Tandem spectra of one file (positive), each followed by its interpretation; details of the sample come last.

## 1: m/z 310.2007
strong (>30%): 85.029 [C4H5O2+]
medium (5-30%): 60.081 [C3H10N+] 81.070 [C6H9+] 86.032 108.045 [C6H6NO+] 110.895 121.102 [C9H13+] 156.012 156.077 157.050 [C7H9O4+] 250.178 251.128 [C14H19O4+ (C3H9N lost)] 310.202 [C17H28NO4+ (precursor)]
weak (<5%): 84.987 93.070 [C7H9+] 105.070 245.104 286.142
Assignment: Level 3: CAR 10:3 | C17H27NO4 | [M+H]+. Double-bond position and branching are not determined. Elutes at 198 s.

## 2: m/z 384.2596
strong (>30%): 89.060 [C4H9O2+] 133.086 [C6H13O3+]
medium (5-30%): 87.044 [C4H7O2+] 90.063 91.890 177.113 [C8H17O4+]
weak (<5%): 99.103 131.071 [C6H11O3+] 134.090 221.139
Assignment: Likely formula C17H34O8 ([M+NH4]+, ion C17H38NO8+). (p = 0.91). Elutes at 193 s.
Structure candidates for C17H34O8 [M+NH4]+, most likely first: C=C(C)OCCOCCOCCOCCOCCOCCOCCO, p=20%; CC1(C)OCCOCCOCCOCCOCCOCCOCCO1 (in silico), p=15%; none of these, p=65%

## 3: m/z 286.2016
strong (>30%): 85.029 [C4H5O2+] 286.201 [C15H28NO4+ (precursor)]
medium (5-30%): 60.081 [C3H10N+] 97.101 [C7H13+] 227.128 [C12H19O4+ (C3H9N lost)]
weak (<5%): 86.032 125.096 144.102
Assignment: Ion formula C15H28NO4+; adduct and structure open. Class: Fatty Acyls. (p = 1.00). Elutes at 185 s.

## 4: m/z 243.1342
strong (>30%): 130.050 [C5H8NO3+]
medium (5-30%): 69.070 [C5H9+] 83.061 [C4H7N2+] 84.045 [C4H6NO+] 97.065 [C6H9O+] 114.092 [C6H12NO+] 126.128 [C8H16N+] 129.066 [C5H9N2O2+] 147.077 [C5H11N2O3+ (C6H8O lost)] 243.134 [C11H19N2O4+ (precursor)]
weak (<5%): 101.071 [C4H9N2O+] 133.888 183.080
Assignment: Likely formula C11H18N2O4 ([M+H]+, ion C11H19N2O4+). Class: Carboxylic acids and derivatives. (p = 0.74). Elutes at 124 s.

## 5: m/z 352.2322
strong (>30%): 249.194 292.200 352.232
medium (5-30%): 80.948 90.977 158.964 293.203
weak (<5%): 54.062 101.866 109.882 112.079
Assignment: Not annotated. Elutes at 192 s.

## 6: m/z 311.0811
strong (>30%): 108.045 [C6H6NO+] 156.012 [C6H6NO2S+] 156.077 [C6H10N3O2+] 311.081 [C12H15N4O4S+ (precursor)]
medium (5-30%): 92.050 [C6H6N+] 155.069 157.080 218.023 [C6H8N3O4S+ (C6H7N lost)] 245.103 [C12H13N4O2+ (H2O2S lost)]
weak (<5%): 68.050 109.048 110.060 [C6H8NO+] 127.051 [C5H7N2O2+] 154.061 [C6H8N3O2+] 157.015 173.059 230.080 246.107
Assignment: [M+H]+, C12H14N4O4S, O=S(=O)(Nc1cc(OC)nc(OC)n1)c1ccc(N)cc1, Sulfadimethoxine [level 2] Alternative with the same formula: Sulfadoxine (COc1ncnc(NS(=O)(=O)c2ccc(N)cc2)c1OC). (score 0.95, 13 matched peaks). Elutes at 201 s.

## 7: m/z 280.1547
strong (>30%): 85.029 [C4H5O2+] 280.155 [C15H22NO4+ (precursor)]
medium (5-30%): 52.916 60.081 [C3H10N+] 86.032 90.883 91.054 [C7H7+] 91.890 93.862 149.024 [C8H5O3+] 208.191 216.951
Assignment: Ion formula C15H22NO4+; adduct and structure open. (p = 1.00). Elutes at 136 s.

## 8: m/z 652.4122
strong (>30%): 89.060 [C4H9O2+] 133.086 [C6H13O3+]
medium (5-30%): 87.044 [C4H7O2+] 177.113 [C8H17O4+]
weak (<5%): 90.063 107.071 117.091 [C6H13O2+] 131.071 [C6H11O3+] 134.090 506.765 596.743
Assignment: [M+NH4]+ of C28H58O15. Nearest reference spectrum HO-PEG14-OH, OCCOCCOCCOCCOCCOCCOCCOCCOCCOCCOCCOCCOCCOCCO; the fit is partial, so an isomer is as likely. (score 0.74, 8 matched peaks). Elutes at 170 s.

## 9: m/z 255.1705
strong (>30%): 152.107 [C9H14NO+] 237.160 [C13H21N2O2+ (H2O lost)]
medium (5-30%): 86.060 [C4H8NO+] 98.060 [C5H8NO+] 112.076 [C6H10NO+] 133.086 153.111 170.118 [C9H16NO2+ (C4H7NO lost)] 195.113 [C10H15N2O2+ (C3H8O lost)] 238.164 255.170 [C13H23N2O3+ (precursor)]
weak (<5%): 80.060 84.960 91.890 125.030 161.120 175.820 232.928
Assignment: Likely formula C13H22N2O3 ([M+H]+, ion C13H23N2O3+). (p = 0.84). Elutes at 124 s.

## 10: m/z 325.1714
strong (>30%): 109.045 [C7H6F+ fluorobenzyl] 262.103 [C18H13FN+ (C2H9NO lost)] 325.171 [C20H22FN2O+ (precursor)]
medium (5-30%): 58.066 116.050 [C8H6N+] 234.072 263.107 280.113 [C18H15FNO+ (C2H7N lost)]
weak (<5%): 89.060 91.891 110.048 123.024 123.081 156.081 [C11H10N+] 166.065 [C12H8N+] 221.063 247.079 307.160 [C20H20FN2+ (H2O lost)]
Assignment: C20H21FN2O, seen as [M+H]+. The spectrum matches Citalopram, CN(C)CCCC1(c2ccc(F)cc2)OCc2cc(C#N)ccc21 (MSI level 2). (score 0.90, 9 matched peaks). Elutes at 208 s.

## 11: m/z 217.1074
strong (>30%): 111.044 [C6H7O2+] 155.071 [C8H11O3+ (C2H6O2 lost)] 173.081 [C8H13O4+ (C2H4O lost)] 217.107 [C10H17O5+ (precursor)]
medium (5-30%): 55.055 [C4H7+] 80.948 83.049 [C5H7O+] 89.060 [C4H9O2+] 101.060 [C5H9O2+] 127.076 [C7H11O2+ (C3H6O3 lost)] 129.055 [C6H9O3+ (C4H8O2 lost)] 156.074 174.085 199.097 [C10H15O4+ (H2O lost)]
weak (<5%): 82.945 85.065 [C5H9O+] 90.977 112.048
Assignment: Ion formula C10H17O5+; adduct and structure open. (p = 0.99). Elutes at 160 s.

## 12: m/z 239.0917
strong (>30%): 179.071 [C10H11O3+ (C2H4O2 lost)] 193.087 [C11H13O3+ (CH2O2 lost)] 239.092 [C12H15O5+ (precursor)]
medium (5-30%): 180.074 194.090 221.081 [C12H13O4+ (H2O lost)]
weak (<5%): 91.890 147.081 165.055 175.076 222.084
Assignment: Likely formula C12H14O5 ([M+H]+, ion C12H15O5+). (p = 0.98). Elutes at 170 s.
Structure candidates for C12H14O5 [M+H]+, most likely first: 3-carboxy-4-methyl-5-propylene-2-furanpropanoic acid, CC=Cc1oc(CCC(=O)O)c(C(=O)O)c1C, p=26%; 3,4-dimethyl-5-carboxyethyl-2-furanacrylic acid, Cc1c(C=CC(=O)O)oc(CCC(=O)O)c1C, p=14%; CC1=CC(=O)C(CC(=O)O)(CC(=O)O)C(C)=C1, p=4%; CC1=CC=C(C)C(CC(=O)O)(CC(=O)O)C1=O, p=3%; none of these, p=53%

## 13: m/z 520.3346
strong (>30%): 89.060 [C4H9O2+ (*CCOCCO)] 133.086 [C6H13O3+ (*CCOCCOCCO)]
medium (5-30%): 87.044 [C4H7O2+] 177.113 [C8H17O4+ (*CCOCCOCCOCCO)]
weak (<5%): 90.063 91.889 131.071 [C6H11O3+] 134.090 221.139 [C10H21O5+ (*CCOCCOCCOCCOCCO)] 503.307 [C22H47O12+ (NH3 lost)]
Assignment: undecaethylene glycol, C22H46O12, [M+NH4]+, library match (level 2). SMILES OCCOCCOCCOCCOCCOCCOCCOCCOCCOCCOCCO A positional isomer or stereoisomer could give the same spectrum. Elutes at 159 s.

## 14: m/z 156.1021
strong (>30%): 125.003 139.076 [C8H11O2+ (NH3 lost)]
medium (5-30%): 67.055 [C5H7+ (C3H7NO2 lost)] 93.070 [C7H9+ (CH5NO2 lost)] 95.086 [C7H11+ (CH3NO2 lost)] 97.008 106.992 111.081 [C7H11O+ (CH3NO lost)] 140.079 156.102 [C8H14NO2+ (precursor)]
weak (<5%): 55.055 78.997 96.089 110.071 111.969 126.956
Assignment: Ion formula C8H14NO2+; adduct and structure open. (p = 0.98). Elutes at 129 s.

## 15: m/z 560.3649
strong (>30%): 87.044 [C4H7O2+] 89.060 [C4H9O2+] 133.086 [C6H13O3+]
medium (5-30%): 131.071 [C6H11O3+] 177.112 [C8H17O4+]
weak (<5%): 73.029 73.065 90.063 117.091 134.090 175.097
Assignment: Likely formula C25H50O12 ([M+NH4]+, ion C25H54NO12+). Class: Organooxygen compounds. (p = 0.98). Elutes at 205 s.
Structure candidates for C25H50O12 [M+NH4]+, most likely first: C=CCOCCOCCOCCOCCOCCOCCOCCOCCOCCOCCOCCO, p=44%; CC(C)(C)OC(=O)CCOCCOCCOCCOCCOCCOCCOCCOCCOCCO, p=5%; C=C(C)OCCOCCOCCOCCOCCOCCOCCOCCOCCOCCOCCO (in silico), p=3%; none of these, p=48%

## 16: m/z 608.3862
strong (>30%): 89.060 [C4H9O2+] 133.086 [C6H13O3+]
medium (5-30%): 87.044 [C4H7O2+] 177.113 [C8H17O4+]
weak (<5%): 90.063 131.071 134.090
Assignment: [M+NH4]+ of C26H54O14. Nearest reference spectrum HO-PEG13-OH, OCCOCCOCCOCCOCCOCCOCCOCCOCCOCCOCCOCCOCCO; the fit is partial, so an isomer is as likely. Elutes at 166 s.

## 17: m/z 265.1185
strong (>30%): 130.050 [C5H8NO3+ (*C(CCC(N)=O)C(=O)O)]
medium (5-30%): 84.045 [C4H6NO+] 91.054 [C7H7+ benzyl/tropylium] 129.066 [C5H9N2O2+] 131.054 136.076 [C8H10NO+ (*NC(=O)Cc1ccccc1)] 147.077 [C5H11N2O3+ (*NC(CCC(N)=O)C(=O)O)]
weak (<5%): 83.061 [C4H7N2+] 101.071 [C4H9N2O+] 248.091 [C13H14NO4+ (NH3 lost)]
Assignment: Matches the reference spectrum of Phenylacetylglutamine. Formula C13H16N2O4, ion [M+H]+, structure NC(=O)CCC(NC(=O)Cc1ccccc1)C(=O)O. Elutes at 115 s.

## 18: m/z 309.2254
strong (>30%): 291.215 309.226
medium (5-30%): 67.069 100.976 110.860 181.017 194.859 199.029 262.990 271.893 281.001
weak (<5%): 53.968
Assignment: Unassigned. Elutes at 143 s.

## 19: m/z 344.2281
strong (>30%): 89.060 [C4H9O2+ (*CCOCCO)] 133.086 [C6H13O3+ (*CCOCCOCCO)]
medium (5-30%): 177.112 [C8H17O4+ (*CCOCCOCCOCCO)] 327.202 [C14H31O8+ (NH3 lost)]
weak (<5%): 87.044 90.063 107.071 134.090 141.113 221.138 239.149 255.068 278.056
Assignment: heptaethylene glycol, OCCOCCOCCOCCOCCOCCOCCO; C14H30O8, [M+NH4]+. No standard was run. Class: Organooxygen compounds. (p = 0.96). Elutes at 130 s.
Structure candidates for C14H30O8 [M+NH4]+, most likely first: heptaethylene glycol, OCCOCCOCCOCCOCCOCCOCCO, p=96%; none of these, p=4%

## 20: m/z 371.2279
strong (>30%): 89.060 [C4H9O2+ (*CCOCCO)] 133.086 [C6H13O3+ (*CCOCCOCCO)]
medium (5-30%): 87.044 [C4H7O2+] 90.977 91.890 177.112 [C8H17O4+ (*CCOCCOCCOCCO)]
weak (<5%): 51.949 71.103 107.070 159.007 289.819 299.162 367.087 371.227 [C16H35O9+ (precursor)]
Assignment: Octaethylene glycol, OCCOCCOCCOCCOCCOCCOCCOCCO; C16H34O9, [M+H]+. No standard was run. Class: Organooxygen compounds. (p = 0.91). Elutes at 142 s.
Structure candidates for C16H34O9 [M+H]+, most likely first: Octaethylene glycol, OCCOCCOCCOCCOCCOCCOCCOCCO, p=91%; none of these, p=9%

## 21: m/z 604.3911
strong (>30%): 87.044 [C4H7O2+] 89.060 [C4H9O2+] 133.086 [C6H13O3+]
medium (5-30%): 73.065 [C4H9O+] 177.113 [C8H17O4+]
weak (<5%): 73.029 91.888 91.891 113.060 117.091 131.071 [C6H11O3+] 236.946 264.825 284.107 295.693 387.737 520.003 530.680
Assignment: Likely formula C27H54O13 ([M+NH4]+, ion C27H58NO13+). (p = 0.95). Elutes at 208 s.
Structure candidates for C27H54O13 [M+NH4]+, most likely first: CC(C)(C)OC(=O)CCOCCOCCOCCOCCOCCOCCOCCOCCOCCOCCO, p=29%; C=CCOCCOCCOCCOCCOCCOCCOCCOCCOCCOCCOCCOCCO, p=14%; COC(=O)CCOCCOCCOCCOCCOCCOCCOCCOCCOCCOCCOC(C)C, p=8%; none of these, p=49%

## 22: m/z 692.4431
strong (>30%): 87.044 [C4H7O2+] 89.060 [C4H9O2+]
medium (5-30%): 50.905 133.086 [C6H13O3+] 186.153 219.057 256.316 266.203 266.219 272.039 280.183 320.336 370.671 478.006 545.984 641.143
Assignment: Likely formula C31H62O15 ([M+NH4]+, ion C31H66NO15+). (p = 0.91). Elutes at 212 s.
Structure candidates for C31H62O15 [M+NH4]+, most likely first: C=CCOCCOCCOCCOCCOCCOCCOCCOCCOCCOCCOCCOCCOCCOCCO, p=25%; CC(C)(C)OC(=O)CCOCCOCCOCCOCCOCCOCCOCCOCCOCCOCCOCCOCCO, p=20%; COC(=O)CCOCCOCCOCCOCCOCCOCCOCCOCCOCCOCCOCCOCCOC(C)C, p=5%; none of these, p=50%

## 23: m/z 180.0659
strong (>30%): 105.034 [C7H5O+ (C2H5NO2 lost)] 111.969
medium (5-30%): 106.037 121.065 [C8H9O+ (CHNO2 lost)] 129.979 139.964 157.974 174.985
weak (<5%): 70.942 84.960 88.952 91.977 95.049 102.033 102.991 112.967 119.049 124.051
Assignment: Ion formula C9H10NO3+; adduct and structure open. (p = 1.00). Elutes at 109 s.

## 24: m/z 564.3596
strong (>30%): 89.060 [C4H9O2+] 133.086 [C6H13O3+]
medium (5-30%): 87.044 [C4H7O2+] 134.090 177.113 [C8H17O4+]
weak (<5%): 90.063 91.891 131.071 [C6H11O3+] 221.139 [C10H21O5+]
Assignment: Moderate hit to dodecaethylene glycol, OCCOCCOCCOCCOCCOCCOCCOCCOCCOCCOCCOCCO; C24H50O13 as [M+NH4]+. The formula is firmer than the structure. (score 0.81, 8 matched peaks). Elutes at 163 s.

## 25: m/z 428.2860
strong (>30%): 89.060 [C4H9O2+] 133.086 [C6H13O3+]
medium (5-30%): 87.044 [C4H7O2+] 175.097 [C8H15O4+] 177.113 [C8H17O4+]
weak (<5%): 73.029 88.060 90.063 131.071 134.090 140.069 178.116 341.104 362.423
Assignment: Likely formula C19H38O9 ([M+NH4]+, ion C19H42NO9+). (p = 0.91). Elutes at 197 s.

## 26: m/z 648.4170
strong (>30%): 87.044 [C4H7O2+] 89.060 [C4H9O2+] 133.086 [C6H13O3+]
medium (5-30%): 131.071 [C6H11O3+] 177.113 [C8H17O4+]
weak (<5%): 73.029 [C3H5O2+] 73.065 [C4H9O+] 90.063 117.091 129.091 134.090 175.097
Assignment: Likely formula C29H58O14 ([M+NH4]+, ion C29H62NO14+). (p = 0.94). Elutes at 210 s.
Structure candidates for C29H58O14 [M+NH4]+, most likely first: COC(=O)CCOCCOCCOCCOCCOCCOCCOCCOCCOCCOCCOCCOC(C)C, p=24%; C=CCOCCOCCOCCOCCOCCOCCOCCOCCOCCOCCOCCOCCOCCO, p=20%; CC(C)(C)OC(=O)CCOCCOCCOCCOCCOCCOCCOCCOCCOCCOCCOCCO, p=7%; none of these, p=49%

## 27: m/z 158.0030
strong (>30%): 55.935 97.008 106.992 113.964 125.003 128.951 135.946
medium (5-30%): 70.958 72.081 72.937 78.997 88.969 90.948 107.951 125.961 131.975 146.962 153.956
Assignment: Unknown. Elutes at 148 s.

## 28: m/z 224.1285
strong (>30%): 93.070 [C7H9+] 165.055 [C9H9O3+ (C3H9N lost)] 224.128 [C12H18NO3+ (precursor)]
medium (5-30%): 58.066 [C3H8N+] 60.081 [C3H10N+] 73.065 [C4H9O+] 79.054 [C6H7+] 113.964 121.065 [C8H9O+] 137.965 141.959 155.975 156.983 177.957 200.973
weak (<5%): 91.054 [C7H7+] 94.073 159.969
Assignment: Ion formula C12H18NO3+; adduct and structure open. (p = 1.00). Elutes at 162 s.

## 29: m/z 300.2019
strong (>30%): 89.060 [C4H9O2+ (*CCOCCO)] 133.086 [C6H13O3+ (*CCOCCOCCO)] 283.175 [C12H27O7+ (NH3 lost)]
medium (5-30%): 177.112 284.178
weak (<5%): 87.044 90.063 134.090 195.123 239.149
Assignment: Hexaethylene glycol, OCCOCCOCCOCCOCCOCCO; C12H26O7, [M+NH4]+. No standard was run. Class: Organooxygen compounds. (p = 0.94). Elutes at 113 s.
Structure candidates for C12H26O7 [M+NH4]+, most likely first: Hexaethylene glycol, OCCOCCOCCOCCOCCOCCO, p=94%; none of these, p=6%
